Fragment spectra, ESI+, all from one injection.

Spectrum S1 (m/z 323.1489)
* 105.070; 26 = C8H9+
* 133.101; 25 = C10H13+
* 135.080; 23 = C9H11O+
* 157.101; 33 = C12H13+
* 159.117; 27 = C12H15+
* 171.116; 32 = C13H15+
* 173.133; 24 = C13H17+
* 175.112; 25 = C12H15O+
* 177.057; 45
* 185.096; 40 = C13H13O+
* 189.092; 24 = C12H13O2+
* 189.127; 25 = C13H17O+
* 199.112; 27 = C14H15O+
* 203.107; 38 = C13H15O2+
* 217.087; 24 = C13H13O3+
* 217.123; 45 = C14H17O2+
* 227.106; 31 = C15H15O2+
* 231.100; 28
* 231.138; 29 = C15H19O2+
* 245.118; 49 = C15H17O3+
* 245.154; 26 = C16H21O2+
* 259.133; 42 = C16H19O3+
* 277.143; 36 = C16H21O4+
* 287.129; 25 = C17H19O4+
* 287.164; 32
* 305.139; 69 = C17H21O5+
* 305.175; 33
* 323.148; 100 = precursor
What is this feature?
Likely formula C17H22O6 ([M+H]+, ion C17H23O6+). (p = 0.89). It comes off at 373 s.

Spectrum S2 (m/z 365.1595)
* 105.070; 20 = C8H9+
* 119.086; 23 = C9H11+
* 145.101; 21 = C11H13+
* 157.102; 22 = C12H13+
* 185.096; 18 = C13H13O+
* 195.117; 17 = C15H15+
* 199.112; 24 = C14H15O+
* 203.107; 18 = C13H15O2+
* 213.128; 20 = C15H17O+
* 227.107; 27 = C15H15O2+
* 241.122; 34 = C16H17O2+
* 245.117; 20 = C15H17O3+
* 255.138; 21 = C17H19O2+
* 259.134; 25 = C16H19O3+
* 269.117; 23 = C17H17O3+
* 269.153; 24 = C18H21O2+
* 273.114; 19
* 287.128; 33 = C17H19O4+
* 287.165; 19 = C18H23O3+
* 301.144; 32 = C18H21O4+
* 305.138; 22 = C17H21O5+
* 319.153; 27 = C18H23O5+
* 329.138; 22 = C19H21O5+
* 329.171; 24
* 333.138; 24
* 347.149; 31 = C19H23O6+
* 347.186; 26
* 365.158; 100 = precursor
Annotation?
Likely formula C19H24O7 ([M+H]+, ion C19H25O7+). (p = 0.87). It comes off at 376 s.

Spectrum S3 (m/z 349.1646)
* 81.070; 25 = C6H9+
* 95.086; 22 = C7H11+
* 98.096; 24
* 107.086; 22 = C8H11+
* 109.065; 27 = C7H9O+
* 119.085; 22 = C9H11+
* 131.086; 24 = C10H11+
* 145.101; 26 = C11H13+
* 171.117; 27 = C13H15+
* 173.096; 23 = C12H13O+
* 183.117; 22 = C14H15+
* 197.133; 25 = C15H17+
* 211.111; 24 = C15H15O+
* 215.107; 24 = C14H15O2+
* 222.137; 21
* 225.128; 31 = C16H17O+
* 229.122; 30 = C15H17O2+
* 243.138; 27 = C16H19O2+
* 257.153; 30 = C17H21O2+
* 271.133; 34 = C17H19O3+
* 285.149; 45 = C18H21O3+
* 289.144; 24 = C17H21O4+
* 303.159; 43 = C18H23O4+
* 313.144; 34 = C19H21O4+
* 313.180; 24
* 331.154; 53 = C19H23O5+
* 331.191; 23
* 349.165; 100 = precursor
Annotation?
Composition C19H25O6+; not identified further. (p = 1.00). It comes off at 380 s.

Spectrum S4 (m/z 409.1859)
* 105.070; 30 = C8H9+
* 119.085; 38 = C9H11+
* 123.081; 31 = C8H11O+
* 135.081; 26 = C9H11O+
* 171.117; 28 = C13H15+
* 185.096; 27 = C13H13O+
* 189.091; 28 = C12H13O2+
* 199.112; 27 = C14H15O+
* 211.112; 29 = C15H15O+
* 215.107; 28 = C14H15O2+
* 243.102; 33 = C15H15O3+
* 243.138; 33 = C16H19O2+
* 253.123; 35
* 257.117; 29 = C16H17O3+
* 267.137; 33 = C18H19O2+
* 271.132; 43 = C17H19O3+
* 285.148; 46 = C18H21O3+
* 299.127; 32 = C18H19O4+
* 299.164; 30 = C19H23O3+
* 313.143; 49 = C19H21O4+
* 331.154; 46 = C19H23O5+
* 341.138; 30 = C20H21O5+
* 345.170; 38 = C20H25O5+
* 359.148; 31 = C20H23O6+
* 363.181; 34 = C20H27O6+
* 373.165; 33 = C21H25O6+
* 391.177; 34
* 409.186; 100 = precursor
Which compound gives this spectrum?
Likely formula C21H28O8 ([M+H]+, ion C21H29O8+). Class: Prenol lipids. (p = 0.93). It comes off at 382 s.

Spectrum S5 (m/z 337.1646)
* 119.085; 28 = C9H11+
* 133.101; 25 = C10H13+
* 135.081; 26 = C9H11O+
* 143.086; 26 = C11H11+
* 145.101; 27 = C11H13+
* 161.096; 36 = C11H13O+
* 171.117; 41 = C13H15+
* 185.096; 30 = C13H13O+
* 187.112; 29 = C13H15O+
* 199.112; 34 = C14H15O+
* 213.128; 27 = C15H17O+
* 217.086; 27 = C13H13O3+
* 217.122; 38 = C14H17O2+
* 227.107; 30 = C15H15O2+
* 231.077; 52
* 231.101; 25 = C14H15O3+
* 231.137; 34
* 241.122; 30 = C16H17O2+
* 245.116; 34
* 245.154; 26 = C16H21O2+
* 259.133; 41 = C16H19O3+
* 273.088; 35
* 273.148; 55 = C17H21O3+
* 277.144; 34 = C16H21O4+
* 291.160; 36 = C17H23O4+
* 301.143; 32 = C18H21O4+
* 319.155; 73 = C18H23O5+
* 337.165; 100 = precursor
Identity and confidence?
Likely formula C18H24O6 ([M+H]+, ion C18H25O6+). (p = 0.92). It comes off at 385 s.

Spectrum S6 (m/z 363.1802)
* 95.049; 28 = C6H7O+
* 107.086; 38 = C8H11+
* 119.085; 39 = C9H11+
* 145.101; 31 = C11H13+
* 157.101; 29 = C12H13+
* 159.117; 30 = C12H15+
* 161.096; 28 = C11H13O+
* 171.117; 32 = C13H15+
* 183.117; 28 = C14H15+
* 211.111; 27 = C15H15O+
* 215.107; 31 = C14H15O2+
* 225.128; 29 = C16H17O+
* 229.123; 33 = C15H17O2+
* 243.138; 34 = C16H19O2+
* 257.118; 31 = C16H17O3+
* 257.154; 32 = C17H21O2+
* 267.138; 28 = C18H19O2+
* 271.133; 28 = C17H19O3+
* 271.170; 31 = C18H23O2+
* 285.149; 40 = C18H21O3+
* 299.165; 43 = C19H23O3+
* 303.160; 29 = C18H23O4+
* 317.175; 40 = C19H25O4+
* 327.159; 45 = C20H23O4+
* 331.118; 32
* 345.134; 31
* 345.170; 68 = C20H25O5+
* 363.180; 100 = precursor
Annotation?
Composition C20H27O6+; not identified further. (p = 1.00). It comes off at 385 s.

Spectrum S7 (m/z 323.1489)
* 107.085; 23 = C8H11+
* 119.085; 27 = C9H11+
* 121.101; 22 = C9H13+
* 133.101; 30 = C10H13+
* 157.102; 32 = C12H13+
* 159.117; 32 = C12H15+
* 161.096; 34 = C11H13O+
* 171.117; 29 = C13H15+
* 175.112; 25 = C12H15O+
* 185.096; 34 = C13H13O+
* 187.111; 27 = C13H15O+
* 199.112; 30 = C14H15O+
* 203.106; 40 = C13H15O2+
* 217.121; 39
* 227.107; 29 = C15H15O2+
* 231.101; 33 = C14H15O3+
* 231.137; 25
* 245.118; 43 = C15H17O3+
* 259.133; 33 = C16H19O3+
* 263.127; 26 = C15H19O4+
* 273.114; 25
* 277.073; 30
* 277.144; 26 = C16H21O4+
* 287.164; 36
* 291.124; 33 = C16H19O5+
* 305.139; 46 = C17H21O5+
* 305.175; 40
* 323.149; 100 = precursor
What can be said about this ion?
Composition C17H23O6+; not identified further. (p = 1.00). It comes off at 386 s.

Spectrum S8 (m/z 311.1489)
* 81.070; 45 = C6H9+
* 95.086; 45 = C7H11+
* 107.085; 56 = C8H11+
* 109.101; 82 = C8H13+
* 119.085; 61 = C9H11+
* 121.101; 40 = C9H13+
* 133.101; 38 = C10H13+
* 145.101; 51 = C11H13+
* 149.096; 42 = C10H13O+
* 159.080; 40 = C11H11O+
* 159.117; 52 = C12H15+
* 173.096; 74 = C12H13O+
* 177.090; 43 = C11H13O2+
* 187.076; 46
* 187.112; 56 = C13H15O+
* 191.107; 57 = C12H15O2+
* 201.091; 46 = C13H13O2+
* 205.122; 70 = C13H17O2+
* 215.108; 57 = C14H15O2+
* 219.102; 68 = C13H15O3+
* 233.117; 100 = C14H17O3+
* 237.167; 42
* 247.133; 43 = C15H19O3+
* 251.127; 53
* 261.113; 47 = C15H17O4+
* 279.122; 39 = C15H19O5+
* 293.139; 64 = C16H21O5+
* 311.147; 65 = precursor
Annotation?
Likely formula C16H22O6 ([M+H]+, ion C16H23O6+). (p = 0.93). It comes off at 386 s.

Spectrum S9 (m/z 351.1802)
* 81.070; 50 = C6H9+
* 95.049; 47 = C6H7O+
* 105.070; 46 = C8H9+
* 109.065; 51 = C7H9O+
* 143.086; 47 = C11H11+
* 157.101; 57 = C12H13+
* 159.117; 45 = C12H15+
* 161.096; 45 = C11H13O+
* 171.117; 68 = C13H15+
* 173.095; 55 = C12H13O+
* 185.096; 49 = C13H13O+
* 185.133; 45 = C14H17+
* 199.111; 58 = C14H15O+
* 213.128; 51 = C15H17O+
* 217.123; 51 = C14H17O2+
* 227.143; 53 = C16H19O+
* 231.101; 69 = C14H15O3+
* 245.117; 56 = C15H17O3+
* 255.137; 49 = C17H19O2+
* 259.133; 52 = C16H19O3+
* 273.114; 57
* 273.145; 56
* 287.165; 69 = C18H23O3+
* 305.175; 53 = C18H25O4+
* 315.160; 67 = C19H23O4+
* 333.133; 49
* 333.170; 91 = C19H25O5+
* 351.180; 100 = precursor
Best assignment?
Likely formula C19H26O6 ([M+H]+, ion C19H27O6+). (p = 0.89). It comes off at 387 s.

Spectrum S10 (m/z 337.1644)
* 119.086; 24 = C9H11+
* 133.101; 27 = C10H13+
* 143.085; 26 = C11H11+
* 145.102; 27 = C11H13+
* 159.117; 27 = C12H15+
* 161.096; 26 = C11H13O+
* 171.116; 40 = C13H15+
* 173.096; 24 = C12H13O+
* 175.112; 26 = C12H15O+
* 185.133; 28 = C14H17+
* 187.112; 25 = C13H15O+
* 189.091; 26 = C12H13O2+
* 199.112; 26 = C14H15O+
* 213.128; 33 = C15H17O+
* 217.086; 25 = C13H13O3+
* 217.122; 27 = C14H17O2+
* 231.138; 31 = C15H19O2+
* 241.123; 34 = C16H17O2+
* 245.118; 25 = C15H17O3+
* 245.154; 27 = C16H21O2+
* 259.133; 47 = C16H19O3+
* 273.149; 49 = C17H21O3+
* 277.146; 32
* 287.128; 28 = C17H19O4+
* 291.159; 39 = C17H23O4+
* 301.143; 32 = C18H21O4+
* 319.154; 62 = C18H23O5+
* 337.165; 100 = precursor
Best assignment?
Composition C18H25O6+; not identified further. (p = 1.00). It comes off at 390 s.

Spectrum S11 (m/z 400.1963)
* 95.049; 24 = C6H7O+
* 109.065; 24 = C7H9O+
* 173.096; 28 = C12H13O+
* 185.096; 31 = C13H13O+
* 199.111; 28 = C14H15O+
* 204.175; 76 = C14H22N+
* 227.107; 28
* 231.102; 25
* 241.122; 31 = C16H17O2+
* 245.118; 27
* 259.133; 43 = C16H19O3+
* 273.112; 30 = C16H17O4+
* 273.149; 30 = C17H21O3+
* 277.144; 25 = C16H21O4+
* 287.127; 63 = C17H19O4+
* 291.122; 31 = C16H19O5+
* 305.139; 73 = C17H21O5+
* 319.154; 47 = C18H23O5+
* 323.149; 28 = C17H23O6+
* 329.175; 24
* 333.133; 69 = C18H21O6+
* 337.164; 44 = C18H25O6+
* 347.151; 45
* 347.185; 45
* 351.144; 66 = C18H23O7+
* 359.148; 28
* 365.159; 100 = C19H25O7+
* 383.167; 53
What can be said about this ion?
Composition C19H30NO8+; not identified further. (p = 1.00). It comes off at 391 s.

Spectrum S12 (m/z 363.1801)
* 112.039; 26
* 144.066; 33
* 145.101; 24 = C11H13+
* 171.116; 31 = C13H15+
* 175.112; 23 = C12H15O+
* 183.117; 25 = C14H15+
* 187.111; 26 = C13H15O+
* 197.096; 25 = C14H13O+
* 199.112; 25 = C14H15O+
* 211.113; 33 = C15H15O+
* 215.107; 29 = C14H15O2+
* 225.128; 38 = C16H17O+
* 229.123; 28 = C15H17O2+
* 243.139; 35 = C16H19O2+
* 257.153; 31 = C17H21O2+
* 267.139; 28 = C18H19O2+
* 271.133; 25 = C17H19O3+
* 271.170; 24 = C18H23O2+
* 285.148; 38 = C18H21O3+
* 299.165; 43 = C19H23O3+
* 303.159; 26 = C18H23O4+
* 313.144; 24 = C19H21O4+
* 315.065; 29
* 317.138; 23 = C18H21O5+
* 317.175; 47 = C19H25O4+
* 327.161; 32
* 345.170; 57 = C20H25O5+
* 363.181; 100 = precursor
What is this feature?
Likely formula C20H26O6 ([M+H]+, ion C20H27O6+). (p = 0.86). It comes off at 392 s.

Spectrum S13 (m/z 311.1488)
* 83.049; 22 = C5H7O+
* 95.049; 9 = C6H7O+
* 95.085; 10 = C7H11+
* 97.065; 16 = C6H9O+
* 107.085; 12 = C8H11+
* 109.065; 9 = C7H9O+
* 119.086; 11 = C9H11+
* 125.060; 10
* 145.101; 13 = C11H13+
* 159.081; 10 = C11H11O+
* 159.117; 14 = C12H15+
* 169.101; 13
* 173.096; 23 = C12H13O+
* 177.091; 10
* 187.112; 29 = C13H15O+
* 191.106; 20 = C12H15O2+
* 201.091; 12 = C13H13O2+
* 205.122; 55 = C13H17O2+
* 215.107; 34 = C14H15O2+
* 219.101; 13
* 233.117; 100 = C14H17O3+
* 247.133; 16 = C15H19O3+
* 251.128; 15
* 261.112; 18 = C15H17O4+
* 265.143; 100 = C15H21O4+
* 279.121; 12
* 293.139; 13 = C16H21O5+
* 311.149; 38 = precursor
Best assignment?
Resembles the [M+H]+ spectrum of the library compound (COC(=O)C1=CC(O)C23OOC1CC2(C)CCC3C(C)C, m/z 297.1697); the precursor differs by +O -H2. So [M+H]+ of C16H22O6. The formula is firmer than the structure. It comes off at 393 s.

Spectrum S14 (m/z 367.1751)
* 95.049; 38 = C6H7O+
* 105.070; 34 = C8H9+
* 107.086; 37 = C8H11+
* 109.065; 41 = C7H9O+
* 143.086; 40 = C11H11+
* 157.101; 46 = C12H13+
* 159.117; 51 = C12H15+
* 173.096; 43 = C12H13O+
* 187.112; 41 = C13H15O+
* 197.133; 39 = C15H17+
* 201.091; 55 = C13H13O2+
* 201.127; 39 = C14H17O+
* 211.112; 34
* 217.122; 36 = C14H17O2+
* 229.122; 61 = C15H17O2+
* 243.102; 41
* 243.138; 63 = C16H19O2+
* 257.117; 50 = C16H17O3+
* 257.155; 43 = C17H21O2+
* 261.113; 41 = C15H17O4+
* 271.133; 50 = C17H19O3+
* 289.143; 69 = C17H21O4+
* 303.159; 63 = C18H23O4+
* 317.138; 47 = C18H21O5+
* 321.170; 35 = C18H25O5+
* 331.154; 62 = C19H23O5+
* 349.165; 65 = C19H25O6+
* 367.175; 100 = precursor
Best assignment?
Composition C19H27O7+; not identified further. (p = 1.00). It comes off at 394 s.

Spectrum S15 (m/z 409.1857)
* 95.049; 38 = C6H7O+
* 95.085; 38 = C7H11+
* 107.085; 36 = C8H11+
* 119.085; 53 = C9H11+
* 133.101; 35 = C10H13+
* 145.101; 40 = C11H13+
* 157.101; 35 = C12H13+
* 171.117; 36 = C13H15+
* 173.096; 36 = C12H13O+
* 185.096; 43 = C13H13O+
* 197.096; 40 = C14H13O+
* 215.107; 46 = C14H15O2+
* 229.122; 46 = C15H17O2+
* 253.121; 36
* 267.138; 39 = C18H19O2+
* 271.096; 35
* 271.132; 45 = C17H19O3+
* 285.148; 55 = C18H21O3+
* 295.131; 44
* 299.128; 42 = C18H19O4+
* 313.143; 56 = C19H21O4+
* 317.139; 41 = C18H21O5+
* 327.158; 39 = C20H23O4+
* 331.154; 57 = C19H23O5+
* 345.168; 48
* 359.148; 37
* 373.164; 44 = C21H25O6+
* 409.185; 100 = precursor
Best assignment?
Likely formula C21H28O8 ([M+H]+, ion C21H29O8+). (p = 0.93). It comes off at 395 s.

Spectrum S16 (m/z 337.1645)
* 95.086; 33 = C7H11+
* 119.086; 39 = C9H11+
* 157.101; 37 = C12H13+
* 159.117; 32 = C12H15+
* 161.096; 36 = C11H13O+
* 171.117; 41 = C13H15+
* 173.096; 31 = C12H13O+
* 175.112; 44 = C12H15O+
* 185.097; 32 = C13H13O+
* 189.128; 31 = C13H17O+
* 199.112; 41 = C14H15O+
* 203.107; 40 = C13H15O2+
* 213.091; 32
* 213.128; 38 = C15H17O+
* 217.123; 39 = C14H17O2+
* 227.108; 31 = C15H15O2+
* 231.137; 37 = C15H19O2+
* 245.116; 35 = C15H17O3+
* 245.154; 32 = C16H21O2+
* 259.133; 58 = C16H19O3+
* 273.149; 44 = C17H21O3+
* 277.107; 52 = C15H17O5+
* 277.144; 38 = C16H21O4+
* 291.159; 51 = C17H23O4+
* 301.144; 38 = C18H21O4+
* 319.155; 62 = C18H23O5+
* 323.114; 30
* 337.164; 100 = precursor
Identity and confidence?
Likely formula C18H24O6 ([M+H]+, ion C18H25O6+). (p = 0.90). It comes off at 397 s.

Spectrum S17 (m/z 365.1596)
* 105.070; 23 = C8H9+
* 119.086; 23 = C9H11+
* 135.081; 19 = C9H11O+
* 157.102; 28 = C12H13+
* 161.096; 19 = C11H13O+
* 171.117; 22 = C13H15+
* 175.112; 19 = C12H15O+
* 185.096; 22 = C13H13O+
* 199.112; 24 = C14H15O+
* 213.127; 21 = C15H17O+
* 227.108; 26 = C15H15O2+
* 241.122; 31 = C16H17O2+
* 245.117; 31 = C15H17O3+
* 255.102; 19 = C16H15O3+
* 255.138; 24 = C17H19O2+
* 259.133; 31 = C16H19O3+
* 269.154; 25 = C18H21O2+
* 273.113; 20 = C16H17O4+
* 287.129; 32 = C17H19O4+
* 301.144; 26 = C18H21O4+
* 301.181; 19
* 305.139; 32 = C17H21O5+
* 319.154; 25 = C18H23O5+
* 329.138; 24
* 329.176; 24
* 333.137; 22
* 347.149; 37 = C19H23O6+
* 365.158; 100 = precursor
What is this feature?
Composition C19H25O7+; not identified further. (p = 1.00). It comes off at 400 s.

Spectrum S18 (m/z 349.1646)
* 107.086; 20 = C8H11+
* 119.086; 22 = C9H11+
* 123.081; 20 = C8H11O+
* 157.102; 26 = C12H13+
* 159.081; 21 = C11H11O+
* 159.117; 29 = C12H15+
* 169.101; 23 = C13H13+
* 171.117; 23 = C13H15+
* 173.096; 23 = C12H13O+
* 175.112; 20 = C12H15O+
* 183.117; 23 = C14H15+
* 189.091; 23 = C12H13O2+
* 197.133; 25 = C15H17+
* 211.112; 28 = C15H15O+
* 225.128; 23 = C16H17O+
* 229.123; 32 = C15H17O2+
* 243.137; 28
* 257.118; 24 = C16H17O3+
* 257.154; 25 = C17H21O2+
* 271.133; 37 = C17H19O3+
* 285.148; 30 = C18H21O3+
* 289.144; 21 = C17H21O4+
* 303.159; 36 = C18H23O4+
* 313.143; 20 = C19H21O4+
* 317.145; 21
* 331.154; 58 = C19H23O5+
* 331.191; 34
* 349.164; 100 = precursor
Annotation?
Composition C19H25O6+; not identified further. (p = 1.00). It comes off at 400 s.

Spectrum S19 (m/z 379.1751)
* 81.070; 19 = C6H9+
* 105.070; 18 = C8H9+
* 109.065; 26 = C7H9O+
* 119.086; 18 = C9H11+
* 123.080; 18 = C8H11O+
* 145.101; 18 = C11H13+
* 157.102; 25 = C12H13+
* 173.096; 20 = C12H13O+
* 211.112; 18 = C15H15O+
* 213.128; 23 = C15H17O+
* 217.123; 22 = C14H17O2+
* 227.107; 23 = C15H15O2+
* 227.143; 21 = C16H19O+
* 241.122; 33 = C16H17O2+
* 245.118; 22 = C15H17O3+
* 255.138; 26 = C17H19O2+
* 269.155; 25
* 273.149; 21 = C17H21O3+
* 283.133; 36 = C18H19O3+
* 287.129; 20 = C17H19O4+
* 301.108; 18 = C17H17O5+
* 301.143; 38 = C18H21O4+
* 315.159; 29 = C19H23O4+
* 319.155; 20 = C18H23O5+
* 329.139; 21 = C19H21O5+
* 333.170; 25 = C19H25O5+
* 361.165; 39 = C20H25O6+
* 379.174; 100 = precursor
Which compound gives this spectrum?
Likely formula C20H26O7 ([M+H]+, ion C20H27O7+). (p = 0.85). It comes off at 401 s.

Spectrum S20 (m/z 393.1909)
* 109.065; 22 = C7H9O+
* 119.086; 22 = C9H11+
* 133.101; 27 = C10H13+
* 145.101; 22 = C11H13+
* 157.101; 30 = C12H13+
* 171.117; 25 = C13H15+
* 173.096; 23 = C12H13O+
* 183.117; 22 = C14H15+
* 199.112; 24 = C14H15O+
* 213.091; 25 = C14H13O2+
* 227.106; 23 = C15H15O2+
* 241.123; 23 = C16H17O2+
* 245.119; 22
* 255.138; 26 = C17H19O2+
* 269.154; 25 = C18H21O2+
* 283.133; 22 = C18H19O3+
* 297.149; 37 = C19H21O3+
* 301.145; 22
* 311.164; 26 = C20H23O3+
* 315.122; 22 = C18H19O5+
* 315.160; 28 = C19H23O4+
* 329.176; 33
* 343.156; 23
* 357.170; 33 = C21H25O5+
* 361.167; 22
* 375.142; 22
* 375.182; 37 = C21H27O6+
* 393.191; 100 = precursor
What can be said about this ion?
Likely formula C21H28O7 ([M+H]+, ion C21H29O7+). (p = 0.84). It comes off at 404 s.

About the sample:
Source given for the study: environmental samples
MS platform: Q Exactive
Sample: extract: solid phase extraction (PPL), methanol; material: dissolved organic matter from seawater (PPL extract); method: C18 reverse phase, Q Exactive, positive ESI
Dataset: Lab ETNP 2017 and 2018
Keywords: DOM, marine metabolomes
